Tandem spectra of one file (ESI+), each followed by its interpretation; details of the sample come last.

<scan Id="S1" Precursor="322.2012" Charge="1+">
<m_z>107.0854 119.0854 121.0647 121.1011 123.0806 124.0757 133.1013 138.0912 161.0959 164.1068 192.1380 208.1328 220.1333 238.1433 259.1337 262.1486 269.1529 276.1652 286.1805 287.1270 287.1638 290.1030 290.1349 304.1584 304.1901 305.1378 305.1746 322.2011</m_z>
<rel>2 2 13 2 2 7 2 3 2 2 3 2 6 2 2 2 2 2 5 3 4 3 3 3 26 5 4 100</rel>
<annotation>"C8H11+" "C9H11+" "C8H9O+" "C9H13+" "C8H11O+" "C7H10NO+" "C10H13+" "C8H12NO+" "C11H13O+" "C10H14NO+" "C12H18NO+" "C12H18NO2+" "C13H18NO2+" "C13H20NO3+ loss of C5H8O" "C16H19O3+ loss of C2H9NO" "" "C18H21O2+ loss of 2 H2O + NH3" "" "C18H24NO2+ loss of 2 H2O" "" "C18H23O3+ loss of H2O + NH3" "" "" "" "C18H26NO3+ loss of H2O" "" "C18H25O4+ loss of NH3" "C18H28NO4+ precursor"</annotation>
</scan>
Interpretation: Ion formula C18H28NO4+; adduct and structure open. (p = 1.00). RT = 423 s

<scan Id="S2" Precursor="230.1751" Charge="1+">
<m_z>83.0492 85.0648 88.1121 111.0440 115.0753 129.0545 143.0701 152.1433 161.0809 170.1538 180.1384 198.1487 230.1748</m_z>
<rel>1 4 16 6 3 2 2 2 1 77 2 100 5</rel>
<annotation>"" "" "C5H14N+" "C6H7O2+" "" "" "" "" "" "C10H20NO+ loss of C2H4O2" "" "C11H20NO2+ loss of CH4O" "C12H24NO3+ precursor"</annotation>
</scan>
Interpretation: Likely formula C12H23NO3 ([M+H]+, ion C12H24NO3+). Class: Fatty Acyls. (p = 1.00). RT = 428 s

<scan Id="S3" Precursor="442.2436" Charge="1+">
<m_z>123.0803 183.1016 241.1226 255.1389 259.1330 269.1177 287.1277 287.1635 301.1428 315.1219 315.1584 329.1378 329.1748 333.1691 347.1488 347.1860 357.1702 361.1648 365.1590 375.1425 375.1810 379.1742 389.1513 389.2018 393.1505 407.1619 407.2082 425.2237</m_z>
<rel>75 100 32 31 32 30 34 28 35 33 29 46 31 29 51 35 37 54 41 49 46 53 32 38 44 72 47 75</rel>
<annotation>"C8H11O+" "C10H15O3+" "C16H17O2+" "" "" "" "" "" "" "" "C19H23O4+" "C19H21O5+" "C20H25O4+" "C19H25O5+" "C19H23O6+ loss of C3H13NO2" "C20H27O5+ loss of C2H9NO3" "C21H25O5+ loss of CH11NO3" "C20H25O6+ loss of C2H11NO2" "C19H25O7+ loss of C3H11NO" "" "C21H27O6+ loss of CH9NO2" "C20H27O7+ loss of C2H9NO" "" "" "" "" "" ""</annotation>
</scan>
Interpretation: Likely formula C22H32O8 ([M+NH4]+, ion C22H36NO8+). (p = 0.95). RT = 428 s

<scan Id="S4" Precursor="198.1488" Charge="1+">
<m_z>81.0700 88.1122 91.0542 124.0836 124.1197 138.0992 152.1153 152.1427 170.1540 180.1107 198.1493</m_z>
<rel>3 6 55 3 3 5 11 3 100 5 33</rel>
<annotation>"" "C5H14N+" "C7H7+" "" "" "" "" "" "C10H20NO+ loss of CO" "" "C11H20NO2+ precursor"</annotation>
</scan>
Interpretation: Ion formula C11H20NO2+; adduct and structure open. May be an in-source fragment. (p = 1.00). RT = 429 s

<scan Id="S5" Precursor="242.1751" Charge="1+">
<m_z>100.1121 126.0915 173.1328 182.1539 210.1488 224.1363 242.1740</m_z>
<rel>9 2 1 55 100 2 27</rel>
<annotation>"C6H14N+" "" "" "C11H20NO+ loss of C2H4O2" "C12H20NO2+ loss of CH4O" "" "C13H24NO3+ precursor"</annotation>
</scan>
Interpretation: Likely formula C13H23NO3 ([M+H]+, ion C13H24NO3+). (p = 0.99). RT = 429 s

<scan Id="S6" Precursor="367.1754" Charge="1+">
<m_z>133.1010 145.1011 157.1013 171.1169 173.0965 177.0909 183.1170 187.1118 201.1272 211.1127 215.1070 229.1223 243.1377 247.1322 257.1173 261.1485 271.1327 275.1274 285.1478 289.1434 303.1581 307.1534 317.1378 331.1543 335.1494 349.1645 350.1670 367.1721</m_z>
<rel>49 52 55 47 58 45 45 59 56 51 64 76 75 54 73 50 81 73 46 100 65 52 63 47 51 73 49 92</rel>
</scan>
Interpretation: No annotation. RT = 436 s

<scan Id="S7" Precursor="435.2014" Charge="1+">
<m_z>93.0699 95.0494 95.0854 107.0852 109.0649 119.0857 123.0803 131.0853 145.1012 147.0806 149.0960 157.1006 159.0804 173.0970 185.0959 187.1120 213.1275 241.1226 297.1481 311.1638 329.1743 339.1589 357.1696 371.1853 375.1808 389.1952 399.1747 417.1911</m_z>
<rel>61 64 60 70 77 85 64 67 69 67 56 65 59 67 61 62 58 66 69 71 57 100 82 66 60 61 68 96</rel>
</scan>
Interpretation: No annotation. RT = 438 s

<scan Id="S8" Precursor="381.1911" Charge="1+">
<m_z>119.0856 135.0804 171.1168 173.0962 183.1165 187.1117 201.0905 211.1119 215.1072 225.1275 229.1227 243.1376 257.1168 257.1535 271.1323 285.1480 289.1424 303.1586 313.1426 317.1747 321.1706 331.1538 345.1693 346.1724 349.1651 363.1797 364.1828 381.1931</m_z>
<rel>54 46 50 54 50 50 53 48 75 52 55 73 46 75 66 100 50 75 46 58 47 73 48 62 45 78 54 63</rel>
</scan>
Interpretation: Not annotated. RT = 439 s

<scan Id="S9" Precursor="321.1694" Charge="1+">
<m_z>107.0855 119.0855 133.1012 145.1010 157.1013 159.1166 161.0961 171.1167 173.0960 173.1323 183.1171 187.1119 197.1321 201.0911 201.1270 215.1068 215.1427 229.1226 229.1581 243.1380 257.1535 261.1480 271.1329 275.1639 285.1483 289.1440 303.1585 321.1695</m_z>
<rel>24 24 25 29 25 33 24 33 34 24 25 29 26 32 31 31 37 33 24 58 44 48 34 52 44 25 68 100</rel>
<annotation>"C8H11+" "C9H11+" "C10H13+" "C11H13+" "C12H13+" "C12H15+" "C11H13O+" "C13H15+" "C12H13O+" "C13H17+" "C14H15+" "C13H15O+" "C15H17+" "C13H13O2+" "C14H17O+" "C14H15O2+" "C15H19O+" "C15H17O2+ loss of C3H8O3" "C16H21O+ loss of C2H4O4" "C16H19O2+ loss of C2H6O3" "C17H21O2+ loss of CH2O2 + H2O" "C16H21O3+ loss of C2H4O2" "C17H19O3+ loss of CH6O2" "C17H23O3+ loss of CH2O2" "C18H21O3+ loss of 2 H2O" "C17H21O4+ loss of CH4O" "C18H23O4+ loss of H2O" "C18H25O5+ precursor"</annotation>
</scan>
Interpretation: Ion formula C18H25O5+; adduct and structure open. (p = 1.00). RT = 440 s

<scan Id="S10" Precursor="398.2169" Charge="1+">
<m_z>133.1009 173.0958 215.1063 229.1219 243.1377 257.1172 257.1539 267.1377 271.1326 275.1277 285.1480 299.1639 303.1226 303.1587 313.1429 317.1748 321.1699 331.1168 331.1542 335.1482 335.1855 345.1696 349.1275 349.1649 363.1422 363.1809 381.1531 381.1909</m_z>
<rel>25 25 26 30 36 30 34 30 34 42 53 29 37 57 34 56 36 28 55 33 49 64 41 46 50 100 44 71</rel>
<annotation>"C10H13+" "C12H13O+" "C14H15O2+" "" "" "" "C17H21O2+" "C18H19O2+" "C17H19O3+" "" "C18H21O3+" "C19H23O3+ loss of CH9NO4" "C17H19O5+ loss of C3H13NO2" "C18H23O4+ loss of C2H9NO3" "C19H21O4+ loss of CH11NO3" "C19H25O4+ loss of CH7NO3" "C18H25O5+ loss of C2H7NO2" "" "C19H23O5+ loss of CH9NO2" "C18H23O6+ loss of C2H9NO" "C19H27O5+ loss of CH5NO2" "C20H25O5+ loss of 2 H2O + NH3" "" "C19H25O6+ loss of CH7NO" "" "C20H27O6+ loss of H2O + NH3" "" "C20H29O7+ loss of NH3"</annotation>
</scan>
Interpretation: Likely formula C20H28O7 ([M+NH4]+, ion C20H32NO7+). (p = 0.97). RT = 441 s

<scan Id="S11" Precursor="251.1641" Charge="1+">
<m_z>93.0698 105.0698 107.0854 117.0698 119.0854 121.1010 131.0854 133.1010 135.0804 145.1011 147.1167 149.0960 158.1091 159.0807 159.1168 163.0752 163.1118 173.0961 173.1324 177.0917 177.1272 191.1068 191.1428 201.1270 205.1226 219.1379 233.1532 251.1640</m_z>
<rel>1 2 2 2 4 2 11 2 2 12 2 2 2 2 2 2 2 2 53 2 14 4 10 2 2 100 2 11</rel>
<annotation>"" "" "" "" "" "" "C10H11+" "" "" "C11H13+" "" "" "" "" "" "" "" "" "C13H17+ loss of C2H6O3" "" "C12H17O+ loss of C3H6O2" "" "C13H19O+ loss of C2H4O2" "" "" "C14H19O2+ loss of CH4O" "" "C15H23O3+ precursor"</annotation>
</scan>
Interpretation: Ion formula C15H23O3+; adduct and structure open. (p = 1.00). RT = 442 s

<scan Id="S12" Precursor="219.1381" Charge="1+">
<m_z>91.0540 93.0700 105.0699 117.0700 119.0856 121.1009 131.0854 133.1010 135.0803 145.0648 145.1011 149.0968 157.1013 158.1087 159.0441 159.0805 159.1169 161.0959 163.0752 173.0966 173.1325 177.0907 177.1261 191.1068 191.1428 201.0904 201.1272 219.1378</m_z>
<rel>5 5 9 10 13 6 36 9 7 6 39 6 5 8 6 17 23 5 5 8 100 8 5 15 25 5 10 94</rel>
<annotation>"C7H7+" "C7H9+" "C8H9+" "C9H9+" "C9H11+" "C9H13+ loss of C5H6O2" "C10H11+ loss of C4H8O2" "C10H13+ loss of C4H6O2" "C9H11O+ loss of C5H8O" "C10H9O+ loss of C4H10O" "C11H13+ loss of C3H6O2" "C10H13O+ loss of C4H6O" "C12H13+ loss of C2H6O2" "" "" "C11H11O+ loss of C3H8O" "C12H15+ loss of C2H4O2" "C11H13O+ loss of C3H6O" "C10H11O2+ loss of C4H8" "C12H13O+ loss of C2H6O" "C13H17+ loss of CH2O2" "C11H13O2+ loss of C3H6" "" "C12H15O2+ loss of C2H4" "C13H19O+ loss of CO" "" "C14H17O+ loss of H2O" "C14H19O2+ precursor"</annotation>
</scan>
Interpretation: Ion formula C14H19O2+; adduct and structure open. (p = 1.00) Possibly an in-source product of S11. RT = 442 s

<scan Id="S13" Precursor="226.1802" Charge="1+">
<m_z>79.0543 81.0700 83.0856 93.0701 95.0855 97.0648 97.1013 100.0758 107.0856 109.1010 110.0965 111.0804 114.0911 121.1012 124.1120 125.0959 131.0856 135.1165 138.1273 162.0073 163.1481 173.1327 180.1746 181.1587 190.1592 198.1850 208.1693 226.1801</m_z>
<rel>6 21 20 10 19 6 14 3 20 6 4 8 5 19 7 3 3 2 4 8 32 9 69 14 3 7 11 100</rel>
<annotation>"C6H7+" "C6H9+" "C6H11+" "C7H9+" "C7H11+" "C6H9O+" "C7H13+" "C5H10NO+" "C8H11+" "C8H13+" "C7H12N+" "C7H11O+" "C6H12NO+" "C9H13+" "C8H14N+" "C8H13O+" "C10H11+ loss of C3H13NO2" "C10H15+ loss of C3H9NO2" "C9H16N+ loss of C4H8O2" "" "C12H19+ loss of CH5NO2" "C13H17+ loss of 2 H2O + NH3" "C12H22N+ loss of CH2O2" "C12H21O+ loss of CH3NO" "C13H20N+ loss of 2 H2O" "" "C13H22NO+ loss of H2O" "C13H24NO2+ precursor"</annotation>
</scan>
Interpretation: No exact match. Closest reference: Brassylic acid, O=C(O)CCCCCCCCCCCC(=O)O ([M+H-H2O]+ 227.1642), shifted by -0.9840 (+HN -O). 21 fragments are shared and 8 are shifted. Ion formula C13H24NO2+. Reads as O replaced by NH (such as acid to amide). The formula is firmer than the structure. RT = 443 s

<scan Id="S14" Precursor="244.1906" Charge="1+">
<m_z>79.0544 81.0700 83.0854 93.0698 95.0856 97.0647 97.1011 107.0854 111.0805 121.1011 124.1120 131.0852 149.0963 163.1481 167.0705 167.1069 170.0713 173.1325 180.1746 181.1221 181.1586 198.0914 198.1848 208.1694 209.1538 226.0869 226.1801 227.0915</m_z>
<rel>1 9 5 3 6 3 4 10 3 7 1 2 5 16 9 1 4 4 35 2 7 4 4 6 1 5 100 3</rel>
<annotation>"" "C6H9+" "C6H11+" "" "C7H11+" "" "C7H13+" "C8H11+" "" "C9H13+" "" "" "C10H13O+ loss of C3H13NO2" "C12H19+ loss of CH7NO3" "" "" "" "C13H17+ loss of H9NO3" "C12H22N+ loss of CH2O2 + H2O" "" "C12H21O+ loss of CH5NO2" "" "" "C13H22NO+ loss of 2 H2O" "" "" "C13H24NO2+ loss of H2O" ""</annotation>
</scan>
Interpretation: Likely formula C13H25NO3 ([M+H]+, ion C13H26NO3+). (p = 0.96). RT = 443 s.
Structure candidates for C13H25NO3 [M+H]+, most likely first: 13-amino-13-oxotridecanoic acid, NC(=O)CCCCCCCCCCCC(=O)O (in silico) 0.21; something else 0.79

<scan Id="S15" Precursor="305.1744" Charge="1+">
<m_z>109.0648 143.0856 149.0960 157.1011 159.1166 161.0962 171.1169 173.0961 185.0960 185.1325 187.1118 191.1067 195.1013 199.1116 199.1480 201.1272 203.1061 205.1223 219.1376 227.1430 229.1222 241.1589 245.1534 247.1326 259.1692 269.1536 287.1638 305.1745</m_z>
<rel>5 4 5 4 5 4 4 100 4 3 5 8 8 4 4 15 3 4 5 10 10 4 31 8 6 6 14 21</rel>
<annotation>"C7H9O+" "" "C10H13O+" "C12H13+" "C12H15+" "C11H13O+" "C13H15+" "C12H13O+" "C13H13O+" "" "C13H15O+" "C12H15O2+" "C11H15O3+" "C14H15O+" "" "C14H17O+" "" "C13H17O2+" "C14H19O2+ loss of C4H6O2" "C16H19O+ loss of C2H6O3" "C15H17O2+ loss of C3H8O2" "" "C16H21O2+ loss of C2H4O2" "C15H19O3+ loss of C3H6O" "C17H23O2+ loss of CH2O2" "C18H21O2+ loss of 2 H2O" "C18H23O3+ loss of H2O" "C18H25O4+ precursor"</annotation>
</scan>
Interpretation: Ion formula C18H25O4+; adduct and structure open. (p = 1.00). RT = 444 s

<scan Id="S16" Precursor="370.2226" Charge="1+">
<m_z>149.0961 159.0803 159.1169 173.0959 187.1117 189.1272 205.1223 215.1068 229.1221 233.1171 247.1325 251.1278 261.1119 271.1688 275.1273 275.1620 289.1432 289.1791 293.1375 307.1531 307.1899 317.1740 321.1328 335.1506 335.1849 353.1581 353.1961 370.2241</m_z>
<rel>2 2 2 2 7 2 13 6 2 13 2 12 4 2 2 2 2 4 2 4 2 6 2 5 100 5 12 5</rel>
<annotation>"" "" "" "" "C13H15O+" "" "C13H17O2+" "" "" "" "" "C14H19O4+" "" "" "" "" "" "C18H25O3+ loss of CH7NO3" "" "" "" "C19H25O4+ loss of 2 H2O + NH3" "" "" "C19H27O5+ loss of H2O + NH3" "" "C19H29O6+ loss of NH3" "C19H32NO6+ precursor"</annotation>
</scan>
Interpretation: Likely formula C19H28O6 ([M+NH4]+, ion C19H32NO6+). (p = 0.98). RT = 445 s

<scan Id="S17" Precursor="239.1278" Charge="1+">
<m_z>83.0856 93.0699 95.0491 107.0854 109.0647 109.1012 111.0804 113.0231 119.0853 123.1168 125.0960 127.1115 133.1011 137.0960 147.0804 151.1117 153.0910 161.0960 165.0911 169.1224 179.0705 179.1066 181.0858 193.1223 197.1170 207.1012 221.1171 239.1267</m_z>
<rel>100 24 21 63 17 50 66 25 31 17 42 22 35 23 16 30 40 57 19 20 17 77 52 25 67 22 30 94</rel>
<annotation>"C6H11+" "C7H9+" "C6H7O+" "C8H11+" "C7H9O+" "C8H13+" "C7H11O+" "C5H5O3+" "C9H11+" "C9H15+" "C8H13O+" "C8H15O+" "C10H13+" "C9H13O+" "C10H11O+ loss of C3H8O3" "C10H15O+ loss of C3H4O3" "C9H13O2+ loss of C4H6O2" "C11H13O+ loss of C2H6O3" "C10H13O2+ loss of C3H6O2" "C10H17O2+ loss of C3H2O2" "C10H11O3+ loss of C3H8O" "C11H15O2+ loss of C2H4O2" "C10H13O3+ loss of C3H6O" "C12H17O2+ loss of CH2O2" "C11H17O3+ loss of C2H2O" "C12H15O3+ loss of CH4O" "C13H17O3+ loss of H2O" "C13H19O4+ precursor"</annotation>
</scan>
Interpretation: Ion formula C13H19O4+; adduct and structure open. (p = 0.99). RT = 446 s

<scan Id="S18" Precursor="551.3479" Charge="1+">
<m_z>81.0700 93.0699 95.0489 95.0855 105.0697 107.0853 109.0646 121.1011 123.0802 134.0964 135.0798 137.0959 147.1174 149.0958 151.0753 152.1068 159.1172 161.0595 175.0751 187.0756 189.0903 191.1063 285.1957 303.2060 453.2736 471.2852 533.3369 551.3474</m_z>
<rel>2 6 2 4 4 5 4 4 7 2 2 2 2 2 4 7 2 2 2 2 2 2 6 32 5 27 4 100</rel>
<annotation>"C6H9+" "C7H9+" "C6H7O+" "C7H11+" "C8H9+" "C8H11+" "C7H9O+" "C9H13+" "C8H11O+" "C9H12N+" "C9H11O+" "C9H13O+" "C11H15+" "C10H13O+" "C9H11O2+" "C9H14NO+" "C12H15+" "C10H9O2+" "C11H11O2+" "C12H11O2+" "C12H13O2+" "C12H15O2+" "C18H25N2O+" "C18H27N2O2+" "C27H37N2O4+ loss of C6H10O" "C27H39N2O5+ loss of C6H8" "C33H45N2O4+ loss of H2O" "C33H47N2O5+ precursor"</annotation>
</scan>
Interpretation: Ion formula C33H47N2O5+; adduct and structure open. (p = 0.97). RT = 446 s

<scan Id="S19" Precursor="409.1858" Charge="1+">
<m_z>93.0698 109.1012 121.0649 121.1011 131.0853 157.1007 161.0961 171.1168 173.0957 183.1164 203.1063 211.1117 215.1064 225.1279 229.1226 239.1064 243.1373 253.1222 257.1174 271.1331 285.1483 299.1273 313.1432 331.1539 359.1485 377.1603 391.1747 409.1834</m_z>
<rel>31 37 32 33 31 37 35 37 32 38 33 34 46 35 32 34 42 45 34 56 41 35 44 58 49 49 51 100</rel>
<annotation>"C7H9+" "C8H13+" "C8H9O+" "C9H13+" "C10H11+" "C12H13+" "C11H13O+" "C13H15+" "C12H13O+" "C14H15+" "C13H15O2+" "C15H15O+" "C14H15O2+" "C16H17O+" "C15H17O2+" "" "C16H19O2+" "" "C16H17O3+" "C17H19O3+" "C18H21O3+" "C18H19O4+" "C19H21O4+ loss of C2H8O4" "C19H23O5+ loss of C2H6O3" "C20H23O6+ loss of CH6O2" "C20H25O7+ loss of CH4O" "C21H27O7+ loss of H2O" "C21H29O8+ precursor"</annotation>
</scan>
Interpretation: Ion formula C21H29O8+; adduct and structure open. (p = 0.99). RT = 447 s

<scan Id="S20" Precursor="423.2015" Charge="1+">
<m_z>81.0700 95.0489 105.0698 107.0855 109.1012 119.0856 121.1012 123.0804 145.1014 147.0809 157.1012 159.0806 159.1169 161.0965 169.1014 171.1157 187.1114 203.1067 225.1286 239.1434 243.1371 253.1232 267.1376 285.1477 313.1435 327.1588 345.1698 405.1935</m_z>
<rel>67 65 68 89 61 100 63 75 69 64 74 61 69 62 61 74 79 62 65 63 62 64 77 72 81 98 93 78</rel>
<annotation>"C6H9+" "C6H7O+" "C8H9+" "C8H11+" "C8H13+" "C9H11+" "C9H13+" "C8H11O+" "C11H13+" "C10H11O+" "C12H13+" "C11H11O+" "C12H15+" "C11H13O+" "C13H13+" "" "C13H15O+" "C13H15O2+" "" "C17H19O+" "C16H19O2+" "" "" "C18H21O3+" "C19H21O4+" "C20H23O4+ loss of C2H8O4" "C20H25O5+ loss of C2H6O3" ""</annotation>
</scan>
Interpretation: Likely formula C22H30O8 ([M+H]+, ion C22H31O8+). (p = 0.94). RT = 447 s

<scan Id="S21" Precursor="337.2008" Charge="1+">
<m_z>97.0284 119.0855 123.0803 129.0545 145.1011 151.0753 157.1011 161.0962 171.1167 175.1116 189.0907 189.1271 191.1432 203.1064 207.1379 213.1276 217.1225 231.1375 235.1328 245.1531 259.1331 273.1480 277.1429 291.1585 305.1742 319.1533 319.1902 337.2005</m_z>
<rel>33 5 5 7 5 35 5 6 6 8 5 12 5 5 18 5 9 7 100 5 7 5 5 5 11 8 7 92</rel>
<annotation>"C5H5O2+" "C9H11+" "C8H11O+" "C6H9O3+" "C11H13+" "C9H11O2+" "C12H13+" "C11H13O+" "C13H15+" "C12H15O+" "C12H13O2+" "C13H17O+" "C13H19O+" "C13H15O2+" "C13H19O2+" "" "C14H17O2+" "C15H19O2+" "C14H19O3+" "C16H21O2+ loss of C3H8O3" "C16H19O3+ loss of C3H10O2" "C17H21O3+ loss of C2H8O2" "C16H21O4+ loss of C3H8O" "C17H23O4+ loss of C2H6O" "C18H25O4+ loss of CH4O" "" "C19H27O4+ loss of H2O" "C19H29O5+ precursor"</annotation>
</scan>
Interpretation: Ion formula C19H29O5+; adduct and structure open. (p = 1.00). RT = 448 s

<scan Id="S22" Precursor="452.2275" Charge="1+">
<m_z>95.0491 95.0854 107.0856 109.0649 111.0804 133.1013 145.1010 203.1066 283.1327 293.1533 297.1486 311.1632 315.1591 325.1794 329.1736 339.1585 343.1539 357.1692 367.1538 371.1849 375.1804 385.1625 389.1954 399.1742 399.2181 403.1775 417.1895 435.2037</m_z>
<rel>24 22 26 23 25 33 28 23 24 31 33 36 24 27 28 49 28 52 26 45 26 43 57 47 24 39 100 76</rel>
<annotation>"C6H7O+" "C7H11+" "C8H11+" "C7H9O+" "C7H11O+" "C10H13+" "C11H13+" "C13H15O2+" "" "C20H21O2+" "" "C20H23O3+" "C19H23O4+" "C21H25O3+" "" "C21H23O4+" "C20H23O5+" "C21H25O5+ loss of C2H9NO3" "C22H23O5+ loss of CH11NO3" "C22H27O5+ loss of CH7NO3" "C21H27O6+ loss of C2H7NO2" "" "C22H29O6+ loss of CH5NO2" "" "" "" "C23H29O7+ loss of H2O + NH3" ""</annotation>
</scan>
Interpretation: Likely formula C23H30O8 ([M+NH4]+, ion C23H34NO8+). (p = 0.96). RT = 450 s

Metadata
Source given for the study: environmental samples
Instrument: Q Exactive
Study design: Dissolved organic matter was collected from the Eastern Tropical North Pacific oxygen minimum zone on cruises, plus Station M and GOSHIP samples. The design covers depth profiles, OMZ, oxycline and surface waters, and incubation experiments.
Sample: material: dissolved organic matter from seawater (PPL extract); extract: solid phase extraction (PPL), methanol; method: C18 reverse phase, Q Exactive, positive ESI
Dataset: Lab ETNP 2017 and 2018
